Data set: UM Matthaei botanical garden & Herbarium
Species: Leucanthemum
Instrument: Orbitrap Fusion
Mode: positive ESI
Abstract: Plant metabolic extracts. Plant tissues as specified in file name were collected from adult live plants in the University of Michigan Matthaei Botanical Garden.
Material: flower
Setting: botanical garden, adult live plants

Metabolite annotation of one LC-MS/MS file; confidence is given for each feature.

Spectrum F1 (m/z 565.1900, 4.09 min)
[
MZ=150.9110|INT=21;
MZ=201.0368|INT=64 C6H10NaO6+;
MZ=203.0520|INT=122 C6H12NaO6+;
MZ=206.0546|INT=137 C9H11NaO4+•;
MZ=207.0626|INT=73 C9H12NaO4+;
MZ=338.1526|INT=28;
MZ=355.1146|INT=134 C18H20NaO6+;
MZ=379.0807|INT=22;
MZ=565.1886|INT=1000 C25H34NaO13+ precursor
]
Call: Likely formula C25H34O13 ([M+Na]+, ion C25H34NaO13+).
Ranked candidates for C25H34O13 [M+Na]+: COc1cc(C(OC2OC(CO)C(O)C(O)C2O)C(CO)Oc2c(OC)cc(CO)cc2OC)ccc1O (in silico): 0.20; something else: 0.80

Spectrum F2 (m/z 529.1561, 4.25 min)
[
MZ=69.0342|INT=108 C4H5O+;
MZ=83.0495|INT=39;
MZ=111.0443|INT=81 C6H7O2+;
MZ=129.0546|INT=197 C6H9O3+;
MZ=179.0336|INT=1000 C9H7O4+;
MZ=189.0755|INT=103 C8H13O5+
]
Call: Ion formula C23H29O14+; adduct and structure open.

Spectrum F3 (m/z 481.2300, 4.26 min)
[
MZ=86.0969|INT=58 C5H12N+;
MZ=120.0808|INT=1000 C8H10N+;
MZ=173.1283|INT=448 C8H17N2O2+;
MZ=201.1231|INT=307 C9H17N2O3+;
MZ=281.1127|INT=579 C13H17N2O5+;
MZ=348.1924|INT=31
]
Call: Likely formula C22H32N4O8 ([M+H]+, ion C22H33N4O8+). Likely class: Polypeptides.
Ranked candidates for C22H32N4O8 [M+H]+: CC(C)CC(NC(=O)C(N)CO)C(=O)NC(Cc1ccccc1)C(=O)NC(CC(=O)O)C(=O)O (in silico): 0.15; CCC(C)C(NC(=O)C(N)CO)C(=O)NC(Cc1ccccc1)C(=O)NC(CC(=O)O)C(=O)O (in silico): 0.06; something else: 0.79

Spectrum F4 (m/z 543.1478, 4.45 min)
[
MZ=137.0597|INT=211 C8H9O2+;
MZ=138.0630|INT=95;
MZ=181.0863|INT=40 C10H13O3+;
MZ=182.0889|INT=24;
MZ=195.2022|INT=18;
MZ=203.0522|INT=73 C6H12NaO6+;
MZ=265.0860|INT=28 C17H13O3+;
MZ=297.1123|INT=103;
MZ=319.0934|INT=194 C18H16NaO4+;
MZ=330.9459|INT=20;
MZ=499.1554|INT=44 C24H28NaO10+ (CO2 lost);
MZ=513.2364|INT=23;
MZ=525.2353|INT=24;
MZ=543.1470|INT=1000 C25H28NaO12+ precursor
]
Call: Likely formula C25H28O12 ([M+Na]+, ion C25H28NaO12+).

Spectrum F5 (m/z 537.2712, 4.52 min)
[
MZ=70.0657|INT=499 C4H8N+;
MZ=115.0867|INT=299 C5H11N2O+;
MZ=120.0808|INT=1000 C8H10N+;
MZ=138.1276|INT=168 C9H16N+;
MZ=202.1223|INT=172 C13H16NO+;
MZ=209.1283|INT=110 C11H17N2O2+;
MZ=231.1007|INT=76;
MZ=248.1277|INT=544 C14H18NO3+;
MZ=329.1489|INT=149 C18H21N2O4+;
MZ=395.1960|INT=305 C23H27N2O4+ (C6H10N2O2 lost);
MZ=440.2177|INT=101 C24H30N3O5+ (C5H7NO lost);
MZ=468.2124|INT=839 C25H30N3O6+ (C4H7N lost);
MZ=509.2751|INT=443 C28H37N4O5+ (CO lost);
MZ=537.2706|INT=578 C29H37N4O6+ precursor
]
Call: Likely formula C29H36N4O6 ([M+H]+, ion C29H37N4O6+).

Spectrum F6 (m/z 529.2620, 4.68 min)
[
MZ=50.9040|INT=9;
MZ=200.9231|INT=11;
MZ=203.0533|INT=14 C6H12NaO6+;
MZ=305.2086|INT=103 C17H30NaO3+;
MZ=314.8667|INT=13;
MZ=367.2086|INT=265 C18H32NaO6+ (C6H10O5 lost);
MZ=529.2617|INT=1000 C24H42NaO11+ precursor
]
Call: Likely formula C24H42O11 ([M+Na]+, ion C24H42NaO11+).

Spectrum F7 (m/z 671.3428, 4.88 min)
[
MZ=147.0438|INT=105 C9H7O2+;
MZ=177.0546|INT=146 C10H9O3+;
MZ=203.1176|INT=78 C12H15N2O+;
MZ=204.1016|INT=410 C12H14NO2+;
MZ=234.1119|INT=222 C13H16NO3+;
MZ=275.1747|INT=590 C16H23N2O2+;
MZ=305.1852|INT=289 C17H25N2O3+;
MZ=451.2215|INT=54;
MZ=477.2845|INT=53;
MZ=495.2961|INT=251 C28H39N4O4+ (C10H8O3 lost);
MZ=507.2957|INT=146 C29H39N4O4+ (C9H8O3 lost);
MZ=525.3062|INT=507 C29H41N4O5+ (C9H6O2 lost);
MZ=654.3147|INT=133 C38H44N3O7+ (NH3 lost);
MZ=671.3421|INT=1000 C38H47N4O7+ precursor
]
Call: Likely formula C38H46N4O7 ([M+H]+, ion C38H47N4O7+). Likely class: Cinnamic acids and derivatives.
Ranked candidates for C38H46N4O7 [M+H]+: COc1cc(C=CC(=O)NCCCN(CCCCNCCCNC(=O)C=Cc2ccc(O)cc2)C(=O)C=Cc2ccc(O)cc2)ccc1O (in silico): 0.09; COc1cc(C=CC(=O)N(CCCCNCCCNC(=O)C=Cc2ccc(O)cc2)CCCNC(=O)C=Cc2ccc(O)cc2)ccc1O (in silico): 0.06; something else: 0.85

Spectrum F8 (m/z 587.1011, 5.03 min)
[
MZ=82.9903|INT=26;
MZ=105.8712|INT=30;
MZ=227.0519|INT=67 C8H12NaO6+;
MZ=265.1809|INT=28;
MZ=271.0410|INT=173;
MZ=334.8298|INT=70;
MZ=334.8632|INT=61;
MZ=338.0393|INT=107 C16H11NaO7+•;
MZ=339.0474|INT=322 C16H12NaO7+;
MZ=501.0982|INT=110 C22H22NaO12+ (C3H2O3 lost);
MZ=543.1122|INT=252 C24H24NaO13+ (CO2 lost);
MZ=587.0997|INT=1000 C25H24NaO15+ precursor
]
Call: Likely formula C25H24O15 ([M+Na]+, ion C25H24NaO15+).
Ranked candidates for C25H24O15 [M+Na]+: Isorhamnetin 3-(6''-malonylglucoside), COc1cc(-c2oc3cc(O)cc(O)c3c(=O)c2OC2OC(COC(=O)CC(=O)O)C(O)C(O)C2O)ccc1O: 0.23; COc1cc(O)c2c(=O)c(OC3OC(COC(=O)CC(=O)O)C(O)C(O)C3O)c(-c3ccc(O)c(O)c3)oc2c1 (in silico): 0.09; COc1ccc(-c2oc3cc(O)cc(O)c3c(=O)c2OC2OC(COC(=O)CC(=O)O)C(O)C(O)C2O)cc1O (in silico): 0.03; something else: 0.65

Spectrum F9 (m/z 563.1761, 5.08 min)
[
MZ=167.0703|INT=45 C9H11O3+;
MZ=180.0781|INT=43;
MZ=191.0700|INT=293 C11H11O3+;
MZ=192.0778|INT=1000 C11H12O3+•;
MZ=207.0648|INT=62 C11H11O4+;
MZ=321.0750|INT=36;
MZ=341.1009|INT=47 C19H17O6+;
MZ=353.1013|INT=295 C20H17O6+;
MZ=371.1117|INT=226 C20H19O7+ (C7H12O6 lost)
]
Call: Likely formula C27H30O13 ([M+H]+, ion C27H31O13+).

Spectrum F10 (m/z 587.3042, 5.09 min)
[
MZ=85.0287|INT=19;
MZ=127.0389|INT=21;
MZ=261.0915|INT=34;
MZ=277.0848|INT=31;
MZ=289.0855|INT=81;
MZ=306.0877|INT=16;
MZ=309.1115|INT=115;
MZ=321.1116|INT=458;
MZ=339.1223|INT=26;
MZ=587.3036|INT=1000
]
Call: No confident match or formula.

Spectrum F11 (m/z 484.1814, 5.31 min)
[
MZ=69.0340|INT=56 C4H5O+;
MZ=85.0288|INT=394 C4H5O2+;
MZ=87.0083|INT=89 C3H3O3+;
MZ=91.0182|INT=190;
MZ=95.0495|INT=181 C6H7O+;
MZ=97.0288|INT=135 C5H5O2+;
MZ=105.0184|INT=728 C3H5O4+;
MZ=109.0286|INT=122 C6H5O2+;
MZ=127.0387|INT=539 C6H7O3+;
MZ=145.0497|INT=279 C6H9O4+;
MZ=183.0804|INT=1000 C13H11O+;
MZ=231.0498|INT=218 C9H11O7+;
MZ=249.0597|INT=100 C9H13O8+;
MZ=484.1845|INT=97 C22H30NO11+ precursor
]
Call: Likely formula C22H26O11 ([M+NH4]+, ion C22H30NO11+).

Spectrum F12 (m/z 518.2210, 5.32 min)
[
MZ=85.0288|INT=487 C4H5O2+;
MZ=97.0287|INT=162 C5H5O2+;
MZ=99.0443|INT=69 C5H7O2+;
MZ=103.0392|INT=545 C4H7O3+;
MZ=109.0285|INT=110 C6H5O2+;
MZ=127.0389|INT=1000 C6H7O3+;
MZ=145.0493|INT=862 C6H9O4+;
MZ=163.0600|INT=449 C6H11O5+;
MZ=187.0599|INT=83 C8H11O5+;
MZ=195.1013|INT=194;
MZ=271.0807|INT=123 C12H15O7+;
MZ=289.0910|INT=65 C12H17O8+;
MZ=303.1219|INT=42;
MZ=307.1019|INT=59
]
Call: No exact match. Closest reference: 2-(hydroxymethyl)-6-[[3,4,5-trihydroxy-6-(4-prop-2-enylphenoxy)oxan-2-yl]methoxy]oxane-3,4,5-triol, C=CCc1ccc(OC2OC(COC3OC(CO)C(O)C(O)C3O)C(O)C(O)C2O)cc1 ([M+NH4]+ 476.2126), shifted by +42.0106 (+C2H2O). So [M+NH4]+ of C23H32O12. The scaffold is a hypothesis.

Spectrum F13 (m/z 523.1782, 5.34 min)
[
MZ=185.0424|INT=17 C6H10NaO5+;
MZ=216.0754|INT=22 C11H13NaO3+•;
MZ=217.0831|INT=24 C11H14NaO3+;
MZ=227.0529|INT=5 C8H12NaO6+;
MZ=267.0829|INT=11 C11H16NaO6+;
MZ=311.0749|INT=5;
MZ=329.0836|INT=102 C12H18NaO9+ (C11H14O3 lost);
MZ=379.1357|INT=37 C17H24NaO8+ (C6H8O4 lost);
MZ=421.1452|INT=15 C19H26NaO9+ (C4H6O3 lost);
MZ=461.1776|INT=101 C22H30NaO9+ (CH2O3 lost);
MZ=463.1567|INT=53 C21H28NaO10+ (C2H4O2 lost);
MZ=505.1673|INT=6 C23H30NaO11+ (H2O lost);
MZ=523.1777|INT=1000 C23H32NaO12+ precursor
]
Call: Likely formula C23H32O12 ([M+Na]+, ion C23H32NaO12+).
Ranked candidates for C23H32O12 [M+Na]+: CC=Cc1cc(OC)c(OC2OC(COC(=O)CC(C)(O)CC(=O)O)C(O)C(O)C2O)c(OC)c1 (in silico): 0.17; something else: 0.83

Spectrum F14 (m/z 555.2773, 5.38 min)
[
MZ=333.0786|INT=598 C11H18NaO10+;
MZ=335.0942|INT=345 C11H20NaO10+;
MZ=471.2199|INT=28;
MZ=555.2770|INT=1000 C26H44NaO11+ precursor
]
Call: Likely formula C26H44O11 ([M+Na]+, ion C26H44NaO11+). Likely class: Prenol lipids.

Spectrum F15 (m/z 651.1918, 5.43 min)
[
MZ=85.0289|INT=85 C4H5O2+;
MZ=129.0547|INT=35;
MZ=271.0583|INT=111 C15H11O5+;
MZ=285.0757|INT=157 C16H13O5+;
MZ=301.0702|INT=1000 C16H13O6+
]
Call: Ion formula C30H35O16+; adduct and structure open.

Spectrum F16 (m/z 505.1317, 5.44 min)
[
MZ=239.0670|INT=50 C13H12NaO3+;
MZ=257.0777|INT=145 C13H14NaO4+;
MZ=271.0417|INT=32;
MZ=287.0534|INT=72;
MZ=289.0523|INT=51 C9H14NaO9+;
MZ=363.1027|INT=30;
MZ=419.1281|INT=138;
MZ=461.1404|INT=886 C21H26NaO10+ (CO2 lost);
MZ=505.1300|INT=1000 C22H26NaO12+ precursor
]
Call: Likely formula C22H26O12 ([M+Na]+, ion C22H26NaO12+).

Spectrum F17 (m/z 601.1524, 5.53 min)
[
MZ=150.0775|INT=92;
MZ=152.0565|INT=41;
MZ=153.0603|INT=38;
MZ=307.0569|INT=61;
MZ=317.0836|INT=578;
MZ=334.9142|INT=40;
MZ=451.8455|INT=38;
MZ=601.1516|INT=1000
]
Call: Ion formula C27H30NaO14+; adduct and structure open.
Ranked candidates for C27H30O14 [M+Na]+: COc1cc2c(=O)c(-c3ccc(O)cc3)coc2cc1OC1OC(CO)C(O)C(O)C1OC1OCC(O)C(O)C1O: 0.20; COc1ccc(-c2coc3cc(OC4OC(COC5OCC(O)C(O)C5O)C(O)C(O)C4O)cc(O)c3c2=O)cc1: 0.08; O=c1c(-c2ccc(O)c(CO)c2)coc2cc(OC3OC(COC4OCC(O)C(O)C4O)C(O)C(O)C3O)ccc12: 0.08; Acacetin 7-[apiosyl(1->6)-glucoside], COc1ccc(-c2cc(=O)c3c(O)cc(OC4OC(COC5OCC(O)(CO)C5O)C(O)C(O)C4O)cc3o2)cc1: 0.06; something else: 0.58

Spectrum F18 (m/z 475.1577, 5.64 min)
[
MZ=227.0525|INT=53 C8H12NaO6+;
MZ=227.1037|INT=117 C13H16NaO2+;
MZ=269.1141|INT=16;
MZ=271.0418|INT=32 C9H12NaO8+;
MZ=389.1562|INT=146 C19H26NaO7+ (C3H2O3 lost);
MZ=413.1561|INT=22 C21H26NaO7+ (CH2O3 lost);
MZ=431.1668|INT=541 C21H28NaO8+ (CO2 lost);
MZ=475.1565|INT=1000 C22H28NaO10+ precursor
]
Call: Likely formula C22H28O10 ([M+Na]+, ion C22H28NaO10+).

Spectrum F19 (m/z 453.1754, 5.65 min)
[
MZ=71.0498|INT=177 C4H7O+;
MZ=81.0340|INT=159 C5H5O+;
MZ=85.0288|INT=171 C4H5O2+;
MZ=97.0651|INT=1000 C6H9O+;
MZ=103.0545|INT=161 C8H7+;
MZ=119.0492|INT=190 C8H7O+;
MZ=123.0805|INT=150 C8H11O+;
MZ=127.0752|INT=163 C7H11O2+;
MZ=131.0855|INT=189 C10H11+;
MZ=141.0908|INT=382 C8H13O2+;
MZ=145.0647|INT=196 C10H9O+;
MZ=159.0803|INT=140 C11H11O+;
MZ=187.0753|INT=165 C12H11O2+;
MZ=187.1115|INT=389 C13H15O+
]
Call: Ion formula C22H29O10+; adduct and structure open.

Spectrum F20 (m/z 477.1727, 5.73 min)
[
MZ=227.0525|INT=31 C8H12NaO6+;
MZ=229.1192|INT=122 C13H18NaO2+;
MZ=271.0415|INT=33 C9H12NaO8+;
MZ=301.0693|INT=96 C14H14NaO6+ (C8H16O4 lost);
MZ=315.0866|INT=62 C15H16NaO6+ (C7H14O4 lost);
MZ=391.1724|INT=129 C19H28NaO7+ (C3H2O3 lost);
MZ=415.1723|INT=21;
MZ=433.1828|INT=565 C21H30NaO8+ (CO2 lost);
MZ=477.1729|INT=1000 C22H30NaO10+ precursor
]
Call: Likely formula C22H30O10 ([M+Na]+, ion C22H30NaO10+).

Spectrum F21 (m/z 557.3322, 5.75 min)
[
MZ=81.0702|INT=249 C6H9+;
MZ=83.0496|INT=169 C5H7O+;
MZ=85.0288|INT=212 C4H5O2+;
MZ=95.0859|INT=167 C7H11+;
MZ=109.0291|INT=126 C6H5O2+;
MZ=109.1015|INT=160 C8H13+;
MZ=123.1171|INT=222 C9H15+;
MZ=127.0389|INT=230 C6H7O3+;
MZ=135.1169|INT=138 C10H15+;
MZ=273.2574|INT=135 C20H33+;
MZ=291.2676|INT=1000 C20H35O+;
MZ=309.2788|INT=273 C20H37O2+;
MZ=334.8290|INT=157;
MZ=334.8638|INT=165
]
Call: Ion formula C29H49O10+; adduct and structure open.

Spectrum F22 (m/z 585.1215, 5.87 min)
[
MZ=227.0526|INT=30;
MZ=289.0517|INT=35;
MZ=322.0450|INT=56;
MZ=337.0675|INT=1000 C17H14NaO6+;
MZ=499.1206|INT=166 C23H24NaO11+ (C3H2O3 lost);
MZ=505.2373|INT=114;
MZ=541.1315|INT=413 C25H26NaO12+ (CO2 lost);
MZ=541.2133|INT=37;
MZ=549.2315|INT=86;
MZ=585.1201|INT=532 C26H26NaO14+ precursor
]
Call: Likely formula C26H26O14 ([M+Na]+, ion C26H26NaO14+).

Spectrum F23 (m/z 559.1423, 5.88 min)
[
MZ=243.0477|INT=61 C8H12NaO7+;
MZ=245.0625|INT=141 C8H14NaO7+;
MZ=287.0368|INT=219 C9H12NaO9+;
MZ=289.0525|INT=1000 C9H14NaO9+;
MZ=311.1828|INT=187;
MZ=471.1622|INT=51;
MZ=515.1546|INT=58 C24H28NaO11+ (CO2 lost);
MZ=515.2385|INT=76;
MZ=559.1420|INT=119 C25H28NaO13+ precursor
]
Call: Likely formula C25H28O13 ([M+Na]+, ion C25H28NaO13+).

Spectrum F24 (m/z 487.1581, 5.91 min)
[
MZ=82.9152|INT=90;
MZ=182.9206|INT=80;
MZ=203.0520|INT=164 C6H12NaO6+;
MZ=209.8025|INT=65;
MZ=227.0535|INT=74 C8H12NaO6+;
MZ=287.0375|INT=629 C9H12NaO9+;
MZ=289.0531|INT=668 C9H14NaO9+ (C14H14O lost);
MZ=307.0925|INT=118 C17H16NaO4+ (C6H12O6 lost);
MZ=334.8481|INT=115;
MZ=334.8843|INT=163;
MZ=334.9202|INT=79;
MZ=397.3892|INT=82;
MZ=443.1694|INT=313 C22H28NaO8+ (CO2 lost);
MZ=487.1567|INT=1000 C23H28NaO10+ precursor
]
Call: Likely formula C23H28O10 ([M+Na]+, ion C23H28NaO10+).

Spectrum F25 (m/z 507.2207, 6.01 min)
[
MZ=55.9402|INT=12;
MZ=57.8970|INT=14;
MZ=204.9671|INT=15;
MZ=271.0414|INT=25;
MZ=289.0517|INT=52 C9H14NaO9+;
MZ=349.1278|INT=34;
MZ=403.2075|INT=56 C21H32NaO6+ (C3H4O4 lost);
MZ=421.2176|INT=24 C21H34NaO7+ (C3H2O3 lost);
MZ=432.1579|INT=17;
MZ=445.1808|INT=148 C22H30NaO8+ (C2H6O2 lost);
MZ=445.2294|INT=17;
MZ=463.2296|INT=184 C23H36NaO8+ (CO2 lost);
MZ=489.2095|INT=31 C24H34NaO9+ (H2O lost);
MZ=507.2195|INT=1000 C24H36NaO10+ precursor
]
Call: Likely formula C24H36O10 ([M+Na]+, ion C24H36NaO10+).

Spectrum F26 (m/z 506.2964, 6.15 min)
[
MZ=85.0288|INT=216 C4H5O2+;
MZ=85.0652|INT=302 C5H9O+;
MZ=95.0858|INT=124 C7H11+;
MZ=105.0183|INT=107 C3H5O4+;
MZ=109.1014|INT=191 C8H13+;
MZ=121.1012|INT=94 C9H13+;
MZ=123.1169|INT=159 C9H15+;
MZ=127.0388|INT=195 C6H7O3+;
MZ=135.1169|INT=143 C10H15+;
MZ=149.1323|INT=179 C11H17+;
MZ=167.1429|INT=194 C11H19O+;
MZ=205.1947|INT=560 C15H25+;
MZ=223.2052|INT=974 C15H27O+;
MZ=241.2157|INT=1000 C15H29O2+
]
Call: Likely formula C24H40O10 ([M+NH4]+, ion C24H44NO10+).

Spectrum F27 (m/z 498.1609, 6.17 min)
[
MZ=69.0341|INT=49 C4H5O+;
MZ=81.0341|INT=42 C5H5O+;
MZ=85.0288|INT=125 C4H5O2+;
MZ=97.0287|INT=151 C5H5O2+;
MZ=105.0183|INT=41 C3H5O4+;
MZ=109.0286|INT=186 C6H5O2+;
MZ=127.0390|INT=1000 C6H7O3+;
MZ=171.0284|INT=40 C7H7O5+;
MZ=189.0390|INT=58 C7H9O6+;
MZ=199.1333|INT=80 C11H19O3+;
MZ=213.0392|INT=104 C9H9O6+;
MZ=231.0497|INT=138 C9H11O7+;
MZ=231.1014|INT=67 C14H15O3+;
MZ=317.0496|INT=46 C12H13O10+ (C10H15NO2 lost)
]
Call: Likely formula C22H24O12 ([M+NH4]+, ion C22H28NO12+).

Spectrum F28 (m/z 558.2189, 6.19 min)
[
MZ=85.0288|INT=747 C4H5O2+;
MZ=103.0392|INT=167 C4H7O3+;
MZ=109.0286|INT=222 C6H5O2+;
MZ=127.0389|INT=1000 C6H7O3+;
MZ=145.0493|INT=140 C6H9O4+;
MZ=147.0286|INT=117 C5H7O5+;
MZ=187.0599|INT=298 C8H11O5+;
MZ=213.0390|INT=180 C9H9O6+;
MZ=231.0496|INT=262 C9H11O7+;
MZ=273.0601|INT=105 C11H13O8+;
MZ=291.0705|INT=320 C11H15O9+;
MZ=357.0808|INT=67 C15H17O10+;
MZ=375.0915|INT=769 C15H19O11+ (C10H17NO2 lost);
MZ=393.1022|INT=67 C15H21O12+ (C10H15NO lost)
]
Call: Likely formula C25H32O13 ([M+NH4]+, ion C25H36NO13+).

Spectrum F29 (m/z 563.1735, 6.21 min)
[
MZ=185.0413|INT=45 C6H10NaO5+;
MZ=315.0863|INT=47;
MZ=357.1306|INT=144 C18H22NaO6+;
MZ=375.1422|INT=65;
MZ=417.1515|INT=49 C20H26NaO8+ (C5H6O5 lost);
MZ=457.1826|INT=245 C23H30NaO8+ (C2H2O5 lost);
MZ=459.1619|INT=60;
MZ=477.1713|INT=74 C22H30NaO10+ (C3H2O3 lost);
MZ=501.1732|INT=39;
MZ=519.1830|INT=1000 C24H32NaO11+ (CO2 lost);
MZ=563.1728|INT=677 C25H32NaO13+ precursor
]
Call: Likely formula C25H32O13 ([M+Na]+, ion C25H32NaO13+).

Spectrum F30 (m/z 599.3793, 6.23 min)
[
MZ=79.0548|INT=101 C6H7+;
MZ=81.0340|INT=178 C5H5O+;
MZ=95.0495|INT=117 C6H7O+;
MZ=95.0860|INT=122 C7H11+;
MZ=121.1012|INT=99 C9H13+;
MZ=135.1167|INT=99 C10H15+;
MZ=139.0386|INT=321 C7H7O3+;
MZ=165.0544|INT=93 C9H9O3+;
MZ=441.2607|INT=118;
MZ=473.3042|INT=306;
MZ=491.3152|INT=888;
MZ=509.3257|INT=1000 C32H45O5+ (H10O5 lost);
MZ=527.3358|INT=532 C32H47O6+ (H8O4 lost);
MZ=545.3469|INT=194 C32H49O7+ (3 H2O lost)
]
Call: Likely formula C32H54O10 ([M+H]+, ion C32H55O10+).

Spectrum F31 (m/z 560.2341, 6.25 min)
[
MZ=85.0288|INT=664 C4H5O2+;
MZ=103.0392|INT=138 C4H7O3+;
MZ=109.0286|INT=231 C6H5O2+;
MZ=127.0389|INT=1000 C6H7O3+;
MZ=145.0493|INT=141 C6H9O4+;
MZ=147.0288|INT=82 C5H7O5+;
MZ=151.1116|INT=99 C10H15O+;
MZ=187.0599|INT=144 C8H11O5+;
MZ=213.0389|INT=150 C9H9O6+;
MZ=231.0496|INT=207 C9H11O7+;
MZ=273.0600|INT=76 C11H13O8+;
MZ=291.0706|INT=130 C11H15O9+;
MZ=339.0702|INT=64 C15H15O9+;
MZ=375.0916|INT=285 C15H19O11+ (C10H19NO2 lost)
]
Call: Likely formula C25H34O13 ([M+NH4]+, ion C25H38NO13+).

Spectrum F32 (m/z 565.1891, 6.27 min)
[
MZ=185.0416|INT=45 C6H10NaO5+;
MZ=359.1447|INT=107 C18H24NaO6+;
MZ=377.1575|INT=65;
MZ=419.1651|INT=48 C20H28NaO8+ (C5H6O5 lost);
MZ=459.1982|INT=183 C23H32NaO8+ (C2H2O5 lost);
MZ=461.1735|INT=49;
MZ=479.1864|INT=59 C22H32NaO10+ (C3H2O3 lost);
MZ=503.1869|INT=49 C24H32NaO10+ (CH2O3 lost);
MZ=521.1987|INT=1000 C24H34NaO11+ (CO2 lost);
MZ=565.1883|INT=653 C25H34NaO13+ precursor
]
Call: Likely formula C25H34O13 ([M+Na]+, ion C25H34NaO13+).

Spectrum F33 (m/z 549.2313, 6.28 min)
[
MZ=152.8554|INT=21;
MZ=177.0886|INT=27 C9H14NaO2+;
MZ=243.0461|INT=41;
MZ=245.0631|INT=33 C8H14NaO7+;
MZ=285.1822|INT=64 C17H26NaO2+;
MZ=287.0356|INT=142;
MZ=289.0518|INT=37;
MZ=289.9842|INT=22;
MZ=301.1772|INT=87 C17H26NaO3+;
MZ=447.1988|INT=28;
MZ=463.2286|INT=93 C23H36NaO8+ (C3H2O3 lost);
MZ=491.1861|INT=24 C23H32NaO10+ (C3H6O lost);
MZ=505.2402|INT=540 C25H38NaO9+ (CO2 lost);
MZ=549.2300|INT=1000 C26H38NaO11+ precursor
]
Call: Likely formula C26H38O11 ([M+Na]+, ion C26H38NaO11+).

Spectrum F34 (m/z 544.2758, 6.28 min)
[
MZ=81.0704|INT=247 C6H9+;
MZ=85.0289|INT=701 C4H5O2+;
MZ=91.0545|INT=296 C7H7+;
MZ=93.0702|INT=298 C7H9+;
MZ=95.0857|INT=307 C7H11+;
MZ=105.0184|INT=656 C3H5O4+;
MZ=105.0699|INT=246 C8H9+;
MZ=121.0649|INT=351 C8H9O+;
MZ=127.0389|INT=1000 C6H7O3+;
MZ=129.0698|INT=260 C10H9+;
MZ=133.0645|INT=288 C9H9O+;
MZ=145.0493|INT=508 C6H9O4+;
MZ=231.0494|INT=340 C9H11O7+;
MZ=334.9511|INT=243
]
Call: Likely formula C26H38O11 ([M+NH4]+, ion C26H42NO11+).

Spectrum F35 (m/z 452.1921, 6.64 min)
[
MZ=69.0341|INT=132 C4H5O+;
MZ=71.0496|INT=79 C4H7O+;
MZ=81.0339|INT=95 C5H5O+;
MZ=85.0288|INT=824 C4H5O2+;
MZ=87.0080|INT=125 C3H3O3+;
MZ=97.0287|INT=202 C5H5O2+;
MZ=99.0444|INT=110 C5H7O2+;
MZ=105.0185|INT=620 C3H5O4+;
MZ=109.0286|INT=285 C6H5O2+;
MZ=127.0390|INT=1000 C6H7O3+;
MZ=145.0494|INT=442 C6H9O4+;
MZ=159.0286|INT=226 C6H7O5+;
MZ=189.0393|INT=72 C7H9O6+;
MZ=231.0499|INT=285 C9H11O7+
]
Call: Likely formula C22H26O9 ([M+NH4]+, ion C22H30NO9+).

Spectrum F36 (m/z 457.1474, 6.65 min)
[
MZ=53.0035|INT=16;
MZ=95.9951|INT=19;
MZ=206.1929|INT=17;
MZ=209.0933|INT=30 C13H14NaO+;
MZ=227.0520|INT=20;
MZ=271.0422|INT=44 C9H12NaO8+ (C13H14O lost);
MZ=371.1467|INT=111 C19H24NaO6+ (C3H2O3 lost);
MZ=413.1562|INT=519 C21H26NaO7+ (CO2 lost);
MZ=457.1462|INT=1000 C22H26NaO9+ precursor
]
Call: Likely formula C22H26O9 ([M+Na]+, ion C22H26NaO9+). This ion alone may not settle the call.
